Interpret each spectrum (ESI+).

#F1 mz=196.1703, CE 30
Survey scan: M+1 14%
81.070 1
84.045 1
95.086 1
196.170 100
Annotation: Composition C12H22NO+; not identified further. Confidence 1.00. It comes off at 3.5 min.
Fragment ions: 81.070 C6H9+; 84.045 C4H6NO+; 95.086 C7H11+; 196.170 C12H22NO+ precursor

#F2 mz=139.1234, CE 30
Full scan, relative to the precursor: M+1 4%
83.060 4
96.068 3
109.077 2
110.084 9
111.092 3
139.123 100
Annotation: Composition C8H15N2+; not identified further. Confidence 1.00. It comes off at 3.5 min.
Ranked candidates: C4mim, CCCCn1cc[n+](C)c1 as [M]+ (0.20); 5-butan-2-yl-2-methyl-1H-imidazole, CCC(C)c1cnc(C)[nH]1 as [M+H]+ (0.09); 5-butan-2-yl-1-methylimidazole, CCC(C)c1cncn1C as [M+H]+ (0.05); not listed (0.66)
Fragment ions: 83.060 C4H7N2+ (loss of C4H8); 109.077 C6H9N2+ (loss of C2H6); 111.092 C6H11N2+ (loss of C2H4); 139.123 C8H15N2+ precursor

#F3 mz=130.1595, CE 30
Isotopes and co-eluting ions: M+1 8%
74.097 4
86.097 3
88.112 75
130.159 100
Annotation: Composition C8H20N+; not identified further. Confidence 1.00. It comes off at 3.5 min.
Fragment ions: 74.097 C4H12N+ (loss of C4H8); 88.112 C5H14N+ (loss of C3H6); 130.159 C8H20N+ precursor

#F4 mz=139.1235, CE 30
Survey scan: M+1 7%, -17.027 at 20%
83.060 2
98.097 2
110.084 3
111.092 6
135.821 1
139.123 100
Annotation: Composition C8H15N2+; not identified further. Confidence 0.99. It comes off at 3.4 min.
Fragment ions: 83.060 C4H7N2+ (loss of C4H8); 98.097 C6H12N+ (loss of C2H3N); 111.092 C6H11N2+ (loss of C2H4); 139.123 C8H15N2+ precursor

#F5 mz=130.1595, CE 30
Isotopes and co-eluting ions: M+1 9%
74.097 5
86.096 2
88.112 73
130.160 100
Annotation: Composition C8H20N+; not identified further. Confidence 1.00. It comes off at 3.5 min.
Fragment ions: 74.097 C4H12N+ (loss of C4H8); 88.112 C5H14N+ (loss of C3H6); 130.160 C8H20N+ precursor

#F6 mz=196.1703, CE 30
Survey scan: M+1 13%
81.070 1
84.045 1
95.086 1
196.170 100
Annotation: Composition C12H22NO+; not identified further. Confidence 1.00. It comes off at 3.5 min.
Fragment ions: 81.070 C6H9+; 84.045 C4H6NO+; 95.086 C7H11+; 196.170 C12H22NO+ precursor

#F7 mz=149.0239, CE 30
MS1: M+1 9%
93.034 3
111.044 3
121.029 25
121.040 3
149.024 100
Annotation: Composition C8H5O3+; not identified further. Possibly formed in the source. Confidence 1.00. It comes off at 3.5 min.
Fragment ions: 93.034 C6H5O+ (loss of C2O2); 121.029 C7H5O2+ (loss of CO); 149.024 C8H5O3+ precursor

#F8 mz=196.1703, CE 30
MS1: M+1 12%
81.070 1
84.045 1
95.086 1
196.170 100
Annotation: Composition C12H22NO+; not identified further. Confidence 1.00. It comes off at 3.4 min.
Fragment ions: 81.070 C6H9+; 84.045 C4H6NO+; 95.086 C7H11+; 196.170 C12H22NO+ precursor

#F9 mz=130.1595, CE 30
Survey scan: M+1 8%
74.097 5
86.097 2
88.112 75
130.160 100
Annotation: Composition C8H20N+; not identified further. Confidence 1.00. It comes off at 3.5 min.
Fragment ions: 74.097 C4H12N+ (loss of C4H8); 88.112 C5H14N+ (loss of C3H6); 130.160 C8H20N+ precursor

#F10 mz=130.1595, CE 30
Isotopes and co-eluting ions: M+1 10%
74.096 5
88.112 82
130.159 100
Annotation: Composition C8H20N+; not identified further. Confidence 1.00. It comes off at 3.4 min.
Fragment ions: 74.096 C4H12N+ (loss of C4H8); 88.112 C5H14N+ (loss of C3H6); 130.159 C8H20N+ precursor

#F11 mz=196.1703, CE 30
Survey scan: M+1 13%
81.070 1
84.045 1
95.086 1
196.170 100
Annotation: Composition C12H22NO+; not identified further. Confidence 1.00. It comes off at 3.4 min.
Fragment ions: 81.070 C6H9+; 84.045 C4H6NO+; 95.086 C7H11+; 196.170 C12H22NO+ precursor

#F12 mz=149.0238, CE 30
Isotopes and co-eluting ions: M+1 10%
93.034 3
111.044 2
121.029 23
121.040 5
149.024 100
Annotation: Composition C8H5O3+; not identified further. Possibly formed in the source. Confidence 1.00. It comes off at 3.4 min.
Fragment ions: 93.034 C6H5O+ (loss of C2O2); 121.029 C7H5O2+ (loss of CO); 149.024 C8H5O3+ precursor

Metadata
Sample origin: Homo sapiens
Instrument: Thermo Q Exactive Plus Orbitrap
Sample: material: jejunum lumen supernatant; method: CSH, positive mode; time: time point 1; factor: Time point 1
Data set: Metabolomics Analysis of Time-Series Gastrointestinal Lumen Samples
